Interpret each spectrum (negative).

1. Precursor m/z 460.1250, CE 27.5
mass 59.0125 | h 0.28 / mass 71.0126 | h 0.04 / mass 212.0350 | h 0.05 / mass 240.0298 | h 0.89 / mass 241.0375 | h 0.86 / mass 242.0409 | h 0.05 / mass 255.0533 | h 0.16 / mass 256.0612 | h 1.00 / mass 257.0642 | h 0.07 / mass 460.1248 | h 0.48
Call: Likely formula C22H23NO10 ([M-H]-, ion C22H22NO10-). Confidence 0.96.

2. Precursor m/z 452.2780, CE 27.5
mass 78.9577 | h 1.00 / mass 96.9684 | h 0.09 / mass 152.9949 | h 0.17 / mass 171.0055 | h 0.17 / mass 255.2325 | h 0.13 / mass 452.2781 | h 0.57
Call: Level 3: LPE 16:0 | C21H44NO7P | [M-H]-.

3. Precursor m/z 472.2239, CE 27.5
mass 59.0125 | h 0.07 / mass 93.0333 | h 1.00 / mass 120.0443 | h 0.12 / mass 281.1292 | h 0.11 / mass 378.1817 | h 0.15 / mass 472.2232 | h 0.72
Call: Fragment formulas: 378.1817 C22H24N3O3-, 281.1292 C17H17N2O2-. Likely formula C28H31N3O4 ([M-H]-, ion C28H30N3O4-). Class: Benzene and substituted derivatives. Confidence 0.98.

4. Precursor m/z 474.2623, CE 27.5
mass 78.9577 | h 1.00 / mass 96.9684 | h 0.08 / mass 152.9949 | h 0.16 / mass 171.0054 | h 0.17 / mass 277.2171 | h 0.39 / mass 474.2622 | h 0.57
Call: lysophosphatidylethanolamine; LPE 18:3; C23H42NO7P; [M-H]-.

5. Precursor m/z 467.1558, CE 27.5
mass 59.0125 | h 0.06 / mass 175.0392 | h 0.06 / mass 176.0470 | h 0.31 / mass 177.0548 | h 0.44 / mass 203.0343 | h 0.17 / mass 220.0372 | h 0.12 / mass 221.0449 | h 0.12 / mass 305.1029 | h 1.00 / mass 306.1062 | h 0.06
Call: Likely formula C22H28O11 ([M-H]-, ion C22H27O11-). Confidence 0.97.

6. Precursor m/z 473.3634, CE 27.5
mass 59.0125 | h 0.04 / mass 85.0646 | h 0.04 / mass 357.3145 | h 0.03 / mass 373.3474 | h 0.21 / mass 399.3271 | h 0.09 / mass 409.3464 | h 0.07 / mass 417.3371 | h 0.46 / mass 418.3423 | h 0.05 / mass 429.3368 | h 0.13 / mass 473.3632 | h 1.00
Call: Assigned ions: 417.3371 C27H45O3-, 373.3474 C26H45O-. The ion is C30H49O4-. Confidence 0.99.

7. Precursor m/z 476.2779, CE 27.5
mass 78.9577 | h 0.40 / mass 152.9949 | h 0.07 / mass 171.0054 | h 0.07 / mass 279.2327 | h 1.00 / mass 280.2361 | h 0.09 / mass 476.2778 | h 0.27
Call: Level 3: LPE 18:2 | C23H44NO7P | [M-H]-.

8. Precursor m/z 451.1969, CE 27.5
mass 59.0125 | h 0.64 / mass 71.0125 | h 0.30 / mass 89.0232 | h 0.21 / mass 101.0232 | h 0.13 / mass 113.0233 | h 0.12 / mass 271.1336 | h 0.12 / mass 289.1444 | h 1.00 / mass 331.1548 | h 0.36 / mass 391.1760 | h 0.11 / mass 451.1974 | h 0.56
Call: Fragments: 331.1548 C19H23O5-, 289.1444 C17H21O4-. The ion is C23H31O9-. Confidence 0.99.

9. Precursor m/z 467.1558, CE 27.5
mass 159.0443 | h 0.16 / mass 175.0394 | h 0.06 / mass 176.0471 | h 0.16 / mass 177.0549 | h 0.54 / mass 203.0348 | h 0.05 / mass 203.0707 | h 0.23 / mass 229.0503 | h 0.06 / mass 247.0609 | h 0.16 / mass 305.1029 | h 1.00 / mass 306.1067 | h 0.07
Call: Likely formula C22H28O11 ([M-H]-, ion C22H27O11-). Confidence 0.99.

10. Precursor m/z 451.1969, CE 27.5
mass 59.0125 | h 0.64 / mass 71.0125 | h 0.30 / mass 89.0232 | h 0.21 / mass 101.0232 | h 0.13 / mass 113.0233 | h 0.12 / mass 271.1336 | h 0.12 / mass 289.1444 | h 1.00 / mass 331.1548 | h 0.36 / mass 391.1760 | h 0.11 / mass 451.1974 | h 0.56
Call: The ion is C23H31O9-. Confidence 0.99.

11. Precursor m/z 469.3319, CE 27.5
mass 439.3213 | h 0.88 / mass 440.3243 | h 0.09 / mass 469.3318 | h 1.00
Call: Likely formula C30H46O4 ([M-H]-, ion C30H45O4-). Confidence 0.99.

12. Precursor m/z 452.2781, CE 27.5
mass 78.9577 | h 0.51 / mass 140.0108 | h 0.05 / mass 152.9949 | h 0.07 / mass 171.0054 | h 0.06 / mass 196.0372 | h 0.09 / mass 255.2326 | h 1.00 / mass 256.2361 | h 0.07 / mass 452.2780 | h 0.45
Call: [M-H]- of LPE 16:0, C21H44NO7P (rule-based lipid annotation).

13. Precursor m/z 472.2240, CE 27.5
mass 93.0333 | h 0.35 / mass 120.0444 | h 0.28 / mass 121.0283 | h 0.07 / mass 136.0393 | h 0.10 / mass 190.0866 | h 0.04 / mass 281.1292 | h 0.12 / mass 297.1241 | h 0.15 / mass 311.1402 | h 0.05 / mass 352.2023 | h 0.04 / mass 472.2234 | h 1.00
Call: Likely formula C28H31N3O4 ([M-H]-, ion C28H30N3O4-). Class: Benzene and substituted derivatives. Confidence 0.96.

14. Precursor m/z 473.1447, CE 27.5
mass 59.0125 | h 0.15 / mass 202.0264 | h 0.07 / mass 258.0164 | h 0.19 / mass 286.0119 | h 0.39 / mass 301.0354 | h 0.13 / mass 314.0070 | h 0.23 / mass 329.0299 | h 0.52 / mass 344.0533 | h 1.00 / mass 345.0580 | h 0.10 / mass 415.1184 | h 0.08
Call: Likely formula C24H26O10 ([M-H]-, ion C24H25O10-). Confidence 0.95.

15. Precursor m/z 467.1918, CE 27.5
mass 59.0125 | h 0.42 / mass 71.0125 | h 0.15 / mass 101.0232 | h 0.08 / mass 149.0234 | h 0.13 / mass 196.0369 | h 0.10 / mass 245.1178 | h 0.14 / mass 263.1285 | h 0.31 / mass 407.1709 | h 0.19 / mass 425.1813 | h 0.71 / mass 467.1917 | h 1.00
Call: The ion is C23H31O10-. Class: Prenol lipids. Confidence 0.99.

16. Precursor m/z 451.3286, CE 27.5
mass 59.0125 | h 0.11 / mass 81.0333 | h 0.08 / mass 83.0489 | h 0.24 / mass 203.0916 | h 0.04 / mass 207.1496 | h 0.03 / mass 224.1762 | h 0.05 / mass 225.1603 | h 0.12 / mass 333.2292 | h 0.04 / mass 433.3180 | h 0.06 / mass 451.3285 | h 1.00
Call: Fragment formulas: 433.3180 C24H41N4O3-, 333.2292 C18H29N4O2-, 225.1603 C12H21N2O2-, 224.1762 C12H22N3O-, 207.1496 C12H19N2O-. The ion is C24H43N4O4-. Confidence 0.98.

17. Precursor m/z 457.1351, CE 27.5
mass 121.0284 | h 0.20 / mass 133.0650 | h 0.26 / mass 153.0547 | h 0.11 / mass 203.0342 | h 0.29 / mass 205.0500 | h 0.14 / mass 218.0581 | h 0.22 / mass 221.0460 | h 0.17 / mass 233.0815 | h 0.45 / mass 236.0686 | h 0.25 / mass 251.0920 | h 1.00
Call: Peaks explained: 251.0920 C13H15O5-, 233.0815 C13H13O4-, 221.0460 C11H9O5-, 205.0500 C11H9O4-. Likely formula C20H26O12 ([M-H]-, ion C20H25O12-). Confidence 0.98.

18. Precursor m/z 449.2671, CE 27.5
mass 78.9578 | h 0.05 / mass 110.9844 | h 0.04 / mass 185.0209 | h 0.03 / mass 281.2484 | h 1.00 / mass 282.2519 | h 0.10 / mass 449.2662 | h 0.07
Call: Likely formula C22H43O7P ([M-H]-, ion C22H42O7P-). Class: Glycerophospholipids. Confidence 0.99.
Chance of each structure for C22H43O7P [M-H]-: CCCCCCCCC=CCCCCCCCC(=O)OCC(O)COP(=O)(O)OC, p=0.47; CCCCCCCCC=CCCCCCCCC(=O)OC(CO)COP(=O)(O)OC, p=0.17; (2-methoxy-3-phosphonooxypropyl) (Z)-octadec-9-enoate, CCCCCCCCC=CCCCCCCCC(=O)OCC(COP(=O)(O)O)OC, p=0.04; other, p=0.32

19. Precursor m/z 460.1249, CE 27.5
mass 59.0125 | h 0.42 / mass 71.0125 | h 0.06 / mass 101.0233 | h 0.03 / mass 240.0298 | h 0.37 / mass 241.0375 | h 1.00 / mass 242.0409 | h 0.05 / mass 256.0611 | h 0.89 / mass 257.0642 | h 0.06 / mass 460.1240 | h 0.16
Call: Likely formula C22H23NO10 ([M-H]-, ion C22H22NO10-). Confidence 0.96.

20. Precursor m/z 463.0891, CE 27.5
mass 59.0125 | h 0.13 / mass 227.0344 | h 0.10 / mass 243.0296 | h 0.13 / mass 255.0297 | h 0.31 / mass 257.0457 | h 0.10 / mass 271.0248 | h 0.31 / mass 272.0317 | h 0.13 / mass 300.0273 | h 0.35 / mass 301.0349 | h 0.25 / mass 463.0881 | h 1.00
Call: Fragment formulas: 301.0349 C15H9O7-, 243.0296 C13H7O5-. Likely formula C21H20O12 ([M-H]-, ion C21H19O12-). Class: Flavonoids. Confidence 0.99.

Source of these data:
Species named by the depositors: Citrus trifoliata
Instrument: Q Exactive
Title: Reference metabolome of Citrus trifoliata, several tissues, redundant spectra removed
